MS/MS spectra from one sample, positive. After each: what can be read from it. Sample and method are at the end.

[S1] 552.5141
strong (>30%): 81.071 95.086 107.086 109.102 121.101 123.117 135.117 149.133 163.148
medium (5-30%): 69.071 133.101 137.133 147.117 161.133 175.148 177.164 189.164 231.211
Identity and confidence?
The ion is C38H66NO+. Confidence 0.92. RT 1361 s.
Peaks: 69.071: C5H9+; 81.071: C6H9+; 95.086: C7H11+; 107.086: C8H11+; 109.102: C8H13+; 121.101: C9H13+; 123.117: C9H15+; 133.101: C10H13+; 135.117: C10H15+; 137.133: C10H17+; 147.117: C11H15+; 149.133: C11H17+; 161.133: C12H17+; 163.148: C12H19+; 175.148: C13H19+; 177.164: C13H21+; 189.164: C14H21+

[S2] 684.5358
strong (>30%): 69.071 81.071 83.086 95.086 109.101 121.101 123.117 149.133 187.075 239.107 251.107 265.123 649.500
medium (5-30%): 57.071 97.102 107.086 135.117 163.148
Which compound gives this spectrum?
Likely formula C46H66O3 ([M+NH4]+, ion C46H70NO3+). Likely class: Prenol lipids. Confidence 0.94. RT 1401 s.
Peaks: 57.071: C4H9+; 69.071: C5H9+; 81.071: C6H9+; 83.086: C6H11+; 95.086: C7H11+; 97.102: C7H13+; 107.086: C8H11+; 109.101: C8H13+; 121.101: C9H13+; 123.117: C9H15+; 135.117: C10H15+; 149.133: C11H17+; 163.148: C12H19+; 187.075: C12H11O2+; 265.123: C18H17O2+; 649.500: C46H65O2+ (H2O + NH3 lost)

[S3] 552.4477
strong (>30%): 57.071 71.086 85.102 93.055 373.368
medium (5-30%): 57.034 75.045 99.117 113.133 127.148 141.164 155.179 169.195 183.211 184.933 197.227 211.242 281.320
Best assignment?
[M+NH4]+ of MGMG O-20:0, C29H58O8. Confidence 0.90. RT 1404 s.
Peaks: 57.034: C3H5O+; 57.071: C4H9+; 71.086: C5H11+; 75.045: C3H7O2+; 85.102: C6H13+; 93.055: C3H9O3+; 99.117: C7H15+; 113.133: C8H17+; 127.148: C9H19+; 141.164: C10H21+; 155.179: C11H23+; 169.195: C12H25+; 183.211: C13H27+; 197.227: C14H29+

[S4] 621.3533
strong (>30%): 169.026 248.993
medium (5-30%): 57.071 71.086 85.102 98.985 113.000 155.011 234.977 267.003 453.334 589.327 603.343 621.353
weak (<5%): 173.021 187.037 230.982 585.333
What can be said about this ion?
Likely formula C27H58O11P2 ([M+H]+, ion C27H59O11P2+). Confidence 0.94. RT 1417 s.
Peaks: 57.071: C4H9+; 71.086: C5H11+; 85.102: C6H13+; 98.985: H4O4P+; 113.000: CH6O4P+; 155.011: C3H8O5P+; 169.026: C4H10O5P+; 173.021: C3H10O6P+; 187.037: C4H12O6P+; 248.993: C4H11O8P2+; 585.333: C27H55O9P2+ (2 H2O lost); 621.353: precursor

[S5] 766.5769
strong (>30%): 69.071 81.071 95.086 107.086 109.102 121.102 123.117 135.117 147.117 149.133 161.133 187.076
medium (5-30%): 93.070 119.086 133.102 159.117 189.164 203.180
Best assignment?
Likely formula C51H72O4 ([M+NH4]+, ion C51H76NO4+). Likely class: Prenol lipids. Confidence 0.92. RT 1420 s.
Peaks: 69.071: C5H9+; 81.071: C6H9+; 93.070: C7H9+; 95.086: C7H11+; 107.086: C8H11+; 109.102: C8H13+; 119.086: C9H11+; 121.102: C9H13+; 123.117: C9H15+; 133.102: C10H13+; 135.117: C10H15+; 147.117: C11H15+; 149.133: C11H17+; 159.117: C12H15+; 161.133: C12H17+; 187.076: C12H11O2+; 189.164: C14H21+; 203.180: C15H23+

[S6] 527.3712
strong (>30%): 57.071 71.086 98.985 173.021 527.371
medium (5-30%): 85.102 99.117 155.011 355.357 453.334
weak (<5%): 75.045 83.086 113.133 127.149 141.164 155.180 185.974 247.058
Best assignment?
Likely formula C26H55O8P ([M+H]+, ion C26H56O8P+). Confidence 0.99. RT 1421 s.
Peaks: 57.071: C4H9+; 71.086: C5H11+; 75.045: C3H7O2+; 85.102: C6H13+; 98.985: H4O4P+; 99.117: C7H15+; 113.133: C8H17+; 155.011: C3H8O5P+; 173.021: C3H10O6P+; 527.371: precursor

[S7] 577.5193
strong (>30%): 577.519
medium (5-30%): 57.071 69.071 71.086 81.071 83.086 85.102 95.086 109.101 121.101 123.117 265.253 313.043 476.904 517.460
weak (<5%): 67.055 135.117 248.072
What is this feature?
The ion is C37H69O4+. Confidence 1.00. RT 1431 s.
Peaks: 57.071: C4H9+; 67.055: C5H7+; 69.071: C5H9+; 71.086: C5H11+; 81.071: C6H9+; 83.086: C6H11+; 85.102: C6H13+; 95.086: C7H11+; 109.101: C8H13+; 121.101: C9H13+; 123.117: C9H15+; 135.117: C10H15+; 265.253: C18H33O+; 577.519: precursor

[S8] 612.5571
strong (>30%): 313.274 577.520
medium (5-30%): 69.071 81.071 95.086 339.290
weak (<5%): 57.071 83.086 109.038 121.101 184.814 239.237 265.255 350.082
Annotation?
Lipid: DG 16:0_18:1 (C37H70O5, [M+NH4]+). RT 1433 s.
Peaks: 57.071: C4H9+; 69.071: C5H9+; 81.071: C6H9+; 83.086: C6H11+; 95.086: C7H11+; 239.237: C16H31O+; 265.255: C18H33O+; 339.290: C21H39O3+; 577.520: C37H69O4+ (H2O + NH3 lost)

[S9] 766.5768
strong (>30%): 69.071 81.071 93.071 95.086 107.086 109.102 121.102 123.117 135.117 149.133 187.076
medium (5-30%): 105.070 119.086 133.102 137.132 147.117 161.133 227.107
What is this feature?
Likely formula C51H72O4 ([M+NH4]+, ion C51H76NO4+). Confidence 0.93. RT 1452 s.
Peaks: 69.071: C5H9+; 81.071: C6H9+; 93.071: C7H9+; 95.086: C7H11+; 105.070: C8H9+; 107.086: C8H11+; 109.102: C8H13+; 119.086: C9H11+; 121.102: C9H13+; 123.117: C9H15+; 133.102: C10H13+; 135.117: C10H15+; 137.132: C10H17+; 147.117: C11H15+; 149.133: C11H17+; 161.133: C12H17+; 187.076: C12H11O2+

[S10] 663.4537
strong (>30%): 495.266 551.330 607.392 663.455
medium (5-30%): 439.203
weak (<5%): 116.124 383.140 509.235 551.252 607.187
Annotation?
Neutral formula C42H63O4P ([M+H]+); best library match Tris(2,4-di-tert-butylphenyl)phosphate, SMILES CC(C)(C)c1ccc(OP(=O)(Oc2ccc(C(C)(C)C)cc2C(C)(C)C)Oc2ccc(C(C)(C)C)cc2C(C)(C)C)c(C(C)(C)C)c1. RT 1457 s.
Peaks: 551.330: C34H48O4P+; 607.392: C38H56O4P+ (C4H8 lost); 663.455: precursor

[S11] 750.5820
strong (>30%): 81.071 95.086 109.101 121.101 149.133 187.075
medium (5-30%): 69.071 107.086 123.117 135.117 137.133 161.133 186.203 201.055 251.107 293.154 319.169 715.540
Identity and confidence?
Likely formula C51H72O3 ([M+NH4]+, ion C51H76NO3+). Confidence 0.91. RT 1458 s.
Peaks: 69.071: C5H9+; 81.071: C6H9+; 95.086: C7H11+; 107.086: C8H11+; 109.101: C8H13+; 121.101: C9H13+; 123.117: C9H15+; 135.117: C10H15+; 137.133: C10H17+; 149.133: C11H17+; 161.133: C12H17+; 201.055: C12H9O3+

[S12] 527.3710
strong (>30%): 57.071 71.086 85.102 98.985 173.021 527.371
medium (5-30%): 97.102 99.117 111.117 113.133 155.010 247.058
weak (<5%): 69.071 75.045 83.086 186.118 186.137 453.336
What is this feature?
Likely formula C26H55O8P ([M+H]+, ion C26H56O8P+). Confidence 0.99. RT 1466 s.
Peaks: 57.071: C4H9+; 71.086: C5H11+; 83.086: C6H11+; 85.102: C6H13+; 97.102: C7H13+; 98.985: H4O4P+; 99.117: C7H15+; 111.117: C8H15+; 113.133: C8H17+; 155.010: C3H8O5P+; 173.021: C3H10O6P+; 527.371: precursor

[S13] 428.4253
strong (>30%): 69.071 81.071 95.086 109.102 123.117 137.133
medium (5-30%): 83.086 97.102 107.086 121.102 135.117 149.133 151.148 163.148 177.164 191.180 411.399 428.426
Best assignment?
The ion is C30H54N+. Confidence 0.99. RT 1475 s.
Peaks: 69.071: C5H9+; 81.071: C6H9+; 83.086: C6H11+; 95.086: C7H11+; 97.102: C7H13+; 107.086: C8H11+; 109.102: C8H13+; 121.102: C9H13+; 123.117: C9H15+; 135.117: C10H15+; 137.133: C10H17+; 149.133: C11H17+; 151.148: C11H19+; 163.148: C12H19+; 177.164: C13H21+; 191.180: C14H23+; 428.426: precursor

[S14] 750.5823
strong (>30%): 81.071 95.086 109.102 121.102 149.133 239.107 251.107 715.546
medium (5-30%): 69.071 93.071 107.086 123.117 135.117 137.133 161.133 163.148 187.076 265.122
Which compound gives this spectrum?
Likely formula C51H72O3 ([M+NH4]+, ion C51H76NO3+). Confidence 0.93. RT 1514 s.
Peaks: 69.071: C5H9+; 81.071: C6H9+; 93.071: C7H9+; 95.086: C7H11+; 107.086: C8H11+; 109.102: C8H13+; 121.102: C9H13+; 123.117: C9H15+; 135.117: C10H15+; 137.133: C10H17+; 149.133: C11H17+; 161.133: C12H17+; 163.148: C12H19+; 187.076: C12H11O2+

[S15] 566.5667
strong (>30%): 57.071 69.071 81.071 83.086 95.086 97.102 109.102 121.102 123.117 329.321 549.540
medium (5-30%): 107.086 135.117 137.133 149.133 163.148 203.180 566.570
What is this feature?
Precursor ion composition C40H72N+; no structure assigned. RT 1523 s.
Peaks: 57.071: C4H9+; 69.071: C5H9+; 81.071: C6H9+; 83.086: C6H11+; 95.086: C7H11+; 97.102: C7H13+; 107.086: C8H11+; 109.102: C8H13+; 121.102: C9H13+; 123.117: C9H15+; 135.117: C10H15+; 137.133: C10H17+; 149.133: C11H17+; 163.148: C12H19+; 203.180: C15H23+; 329.321: C24H41+; 566.570: precursor

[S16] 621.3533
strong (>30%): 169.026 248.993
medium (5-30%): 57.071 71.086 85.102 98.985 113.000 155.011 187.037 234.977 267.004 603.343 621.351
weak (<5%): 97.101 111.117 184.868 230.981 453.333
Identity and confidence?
Likely formula C27H58O11P2 ([M+H]+, ion C27H59O11P2+). Confidence 0.94. RT 1554 s.
Peaks: 57.071: C4H9+; 71.086: C5H11+; 85.102: C6H13+; 97.101: C7H13+; 98.985: H4O4P+; 111.117: C8H15+; 113.000: CH6O4P+; 155.011: C3H8O5P+; 169.026: C4H10O5P+; 187.037: C4H12O6P+; 248.993: C4H11O8P2+; 267.004: C4H13O9P2+; 621.351: precursor

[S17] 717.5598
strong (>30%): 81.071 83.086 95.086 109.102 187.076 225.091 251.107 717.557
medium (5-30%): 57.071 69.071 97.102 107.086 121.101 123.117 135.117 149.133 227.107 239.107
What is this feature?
The ion is C51H73O2+. Confidence 0.95. RT 1578 s.
Peaks: 57.071: C4H9+; 69.071: C5H9+; 81.071: C6H9+; 83.086: C6H11+; 95.086: C7H11+; 97.102: C7H13+; 107.086: C8H11+; 109.102: C8H13+; 121.101: C9H13+; 123.117: C9H15+; 135.117: C10H15+; 149.133: C11H17+; 187.076: C12H11O2+; 225.091: C15H13O2+; 227.107: C15H15O2+; 239.107: C16H15O2+; 717.557: precursor

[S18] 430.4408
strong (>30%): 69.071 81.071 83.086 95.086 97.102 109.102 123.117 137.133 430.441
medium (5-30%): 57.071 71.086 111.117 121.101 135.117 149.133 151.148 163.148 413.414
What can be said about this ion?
The ion is C30H56N+. Confidence 0.98. RT 1581 s.
Peaks: 57.071: C4H9+; 69.071: C5H9+; 71.086: C5H11+; 81.071: C6H9+; 83.086: C6H11+; 95.086: C7H11+; 97.102: C7H13+; 109.102: C8H13+; 111.117: C8H15+; 121.101: C9H13+; 123.117: C9H15+; 135.117: C10H15+; 137.133: C10H17+; 149.133: C11H17+; 151.148: C11H19+; 163.148: C12H19+; 430.441: precursor

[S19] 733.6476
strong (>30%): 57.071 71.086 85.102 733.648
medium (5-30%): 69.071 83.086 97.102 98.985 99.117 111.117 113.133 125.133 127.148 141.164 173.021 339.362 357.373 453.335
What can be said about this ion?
Likely formula C43H89O6P ([M+H]+, ion C43H90O6P+). Confidence 0.93. RT 1590 s.
Structure candidates for C43H89O6P [M+H]+, most likely first: 2,3-bis-O-phytanyl-glycerol 1-phosphate, CC(C)CCCC(C)CCCC(C)CCCC(C)CCOCC(COP(=O)(O)O)OCCC(C)CCCC(C)CCCC(C)CCCC(C)C, p=0.30; not listed, p=0.70
Peaks: 57.071: C4H9+; 69.071: C5H9+; 71.086: C5H11+; 83.086: C6H11+; 85.102: C6H13+; 97.102: C7H13+; 98.985: H4O4P+; 99.117: C7H15+; 111.117: C8H15+; 113.133: C8H17+; 125.133: C9H17+; 127.148: C9H19+; 141.164: C10H21+; 173.021: C3H10O6P+; 357.373: C23H49O2+; 453.335: C23H50O6P+; 733.648: precursor

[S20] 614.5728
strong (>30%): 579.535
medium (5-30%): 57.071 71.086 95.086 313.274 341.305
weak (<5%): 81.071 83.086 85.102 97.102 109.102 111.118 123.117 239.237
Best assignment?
Lipid: DG 16:0_18:0 (C37H72O5, [M+NH4]+). RT 1592 s.
Peaks: 57.071: C4H9+; 71.086: C5H11+; 95.086: C7H11+; 109.102: C8H13+

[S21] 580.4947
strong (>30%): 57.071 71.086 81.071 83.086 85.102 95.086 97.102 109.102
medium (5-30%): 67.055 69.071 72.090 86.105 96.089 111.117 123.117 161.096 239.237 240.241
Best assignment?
Likely formula C35H62O5 ([M+NH4]+, ion C35H66NO5+). Confidence 0.97. RT 1594 s.
Peaks: 57.071: C4H9+; 67.055: C5H7+; 69.071: C5H9+; 71.086: C5H11+; 81.071: C6H9+; 83.086: C6H11+; 85.102: C6H13+; 95.086: C7H11+; 97.102: C7H13+; 109.102: C8H13+; 111.117: C8H15+; 123.117: C9H15+; 161.096: C11H13O+; 239.237: C16H31O+

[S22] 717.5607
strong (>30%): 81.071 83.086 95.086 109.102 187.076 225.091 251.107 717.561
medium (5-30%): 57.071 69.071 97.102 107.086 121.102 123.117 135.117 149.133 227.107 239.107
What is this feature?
The ion is C51H73O2+. Confidence 0.95. RT 1612 s.
Peaks: 57.071: C4H9+; 69.071: C5H9+; 81.071: C6H9+; 83.086: C6H11+; 95.086: C7H11+; 97.102: C7H13+; 107.086: C8H11+; 109.102: C8H13+; 121.102: C9H13+; 123.117: C9H15+; 135.117: C10H15+; 149.133: C11H17+; 187.076: C12H11O2+; 225.091: C15H13O2+; 227.107: C15H15O2+; 239.107: C16H15O2+; 717.561: precursor

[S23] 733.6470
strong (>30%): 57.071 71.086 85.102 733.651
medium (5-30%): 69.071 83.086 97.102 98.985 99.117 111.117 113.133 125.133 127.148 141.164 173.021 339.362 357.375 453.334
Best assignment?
Likely formula C43H89O6P ([M+H]+, ion C43H90O6P+). Confidence 0.93. RT 1613 s.
Structure candidates for C43H89O6P [M+H]+, most likely first: 2,3-bis-O-phytanyl-glycerol 1-phosphate, CC(C)CCCC(C)CCCC(C)CCCC(C)CCOCC(COP(=O)(O)O)OCCC(C)CCCC(C)CCCC(C)CCCC(C)C, p=0.30; not listed, p=0.70
Peaks: 57.071: C4H9+; 69.071: C5H9+; 71.086: C5H11+; 83.086: C6H11+; 85.102: C6H13+; 97.102: C7H13+; 98.985: H4O4P+; 99.117: C7H15+; 111.117: C8H15+; 113.133: C8H17+; 125.133: C9H17+; 127.148: C9H19+; 141.164: C10H21+; 173.021: C3H10O6P+; 357.375: C23H49O2+; 733.651: precursor

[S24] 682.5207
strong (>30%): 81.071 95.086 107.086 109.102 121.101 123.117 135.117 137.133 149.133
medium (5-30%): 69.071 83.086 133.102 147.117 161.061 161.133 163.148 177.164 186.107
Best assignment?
Likely formula C46H64O3 ([M+NH4]+, ion C46H68NO3+). Confidence 0.94. RT 1642 s.
Peaks: 69.071: C5H9+; 81.071: C6H9+; 83.086: C6H11+; 95.086: C7H11+; 107.086: C8H11+; 109.102: C8H13+; 121.101: C9H13+; 123.117: C9H15+; 133.102: C10H13+; 135.117: C10H15+; 137.133: C10H17+; 147.117: C11H15+; 149.133: C11H17+; 161.061: C10H9O2+; 161.133: C12H17+; 163.148: C12H19+; 177.164: C13H21+

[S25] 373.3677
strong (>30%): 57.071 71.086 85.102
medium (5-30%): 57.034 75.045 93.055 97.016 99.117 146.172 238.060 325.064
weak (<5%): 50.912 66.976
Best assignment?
Likely formula C23H48O3 ([M+H]+, ion C23H49O3+). Confidence 0.97. RT 1709 s.
Peaks: 57.034: C3H5O+; 57.071: C4H9+; 71.086: C5H11+; 75.045: C3H7O2+; 85.102: C6H13+; 93.055: C3H9O3+; 99.117: C7H15+

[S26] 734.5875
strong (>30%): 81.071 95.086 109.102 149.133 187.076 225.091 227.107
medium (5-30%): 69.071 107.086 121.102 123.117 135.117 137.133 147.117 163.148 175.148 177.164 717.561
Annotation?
Likely formula C51H72O2 ([M+NH4]+, ion C51H76NO2+). Confidence 0.95. RT 1739 s.
Structure candidates for C51H72O2 [M+NH4]+, most likely first: MK-8, CC(C)=CCCC(C)=CCCC(C)=CCCC(C)=CCCC(C)=CCCC(C)=CCCC(C)=CCCC(C)=CCC1=C(C)C(=O)c2ccccc2C1=O, p=0.29; CC(C)=CCCC(C)=CCCC(C)=CCCC(C)=CCCC(C)=CCCC(C)=CCCC(C)=CCCC(C)=CCC1=CC(=O)c2c(C)cccc2C1=O, p=0.07; CCC(C)=CCCC(C)=CCCC(C)=CCCC(C)=CCCC(C)=CCCC(C)=CCCC(C)=CCCC(C)=CCC1=CC(=O)c2ccccc2C1=O, p=0.05; not listed, p=0.59
Peaks: 69.071: C5H9+; 81.071: C6H9+; 95.086: C7H11+; 107.086: C8H11+; 109.102: C8H13+; 121.102: C9H13+; 123.117: C9H15+; 135.117: C10H15+; 137.133: C10H17+; 147.117: C11H15+; 149.133: C11H17+; 163.148: C12H19+; 175.148: C13H19+; 177.164: C13H21+; 187.076: C12H11O2+; 225.091: C15H13O2+; 227.107: C15H15O2+

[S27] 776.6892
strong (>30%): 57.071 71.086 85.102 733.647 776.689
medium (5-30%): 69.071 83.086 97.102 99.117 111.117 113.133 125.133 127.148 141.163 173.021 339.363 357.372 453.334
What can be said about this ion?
The ion is C45H95NO6P+. Confidence 0.95. RT 1740 s.
Peaks: 57.071: C4H9+; 69.071: C5H9+; 71.086: C5H11+; 83.086: C6H11+; 85.102: C6H13+; 97.102: C7H13+; 99.117: C7H15+; 111.117: C8H15+; 113.133: C8H17+; 125.133: C9H17+; 127.148: C9H19+; 173.021: C3H10O6P+; 339.363: C23H47O+; 776.689: precursor

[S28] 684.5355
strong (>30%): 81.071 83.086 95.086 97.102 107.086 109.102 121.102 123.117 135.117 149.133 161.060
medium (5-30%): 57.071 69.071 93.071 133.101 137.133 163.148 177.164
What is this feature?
Likely formula C46H66O3 ([M+NH4]+, ion C46H70NO3+). Confidence 0.97. RT 1744 s.
Peaks: 57.071: C4H9+; 69.071: C5H9+; 81.071: C6H9+; 83.086: C6H11+; 93.071: C7H9+; 95.086: C7H11+; 97.102: C7H13+; 107.086: C8H11+; 109.102: C8H13+; 121.102: C9H13+; 123.117: C9H15+; 133.101: C10H13+; 135.117: C10H15+; 137.133: C10H17+; 149.133: C11H17+; 161.060: C10H9O2+; 163.148: C12H19+; 177.164: C13H21+

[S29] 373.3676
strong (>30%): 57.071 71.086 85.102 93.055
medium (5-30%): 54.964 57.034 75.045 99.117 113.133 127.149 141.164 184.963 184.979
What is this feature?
Likely formula C23H48O3 ([M+H]+, ion C23H49O3+). Confidence 0.96. RT 1791 s.
Peaks: 57.034: C3H5O+; 57.071: C4H9+; 71.086: C5H11+; 75.045: C3H7O2+; 85.102: C6H13+; 93.055: C3H9O3+; 99.117: C7H15+; 113.133: C8H17+; 127.149: C9H19+; 141.164: C10H21+

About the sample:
Source: Halapricum desulfurican
Mass spectrometer: Q Exactive
Study design: Intact polar lipids of haloarchaea isolated from hypersaline lakes were profiled by LC-MS/MS. Each species or strain was run once, so the design compares organisms without replicates.
Strain: HSR12-1
Material: archaeal cells, intact polar lipids
Dataset: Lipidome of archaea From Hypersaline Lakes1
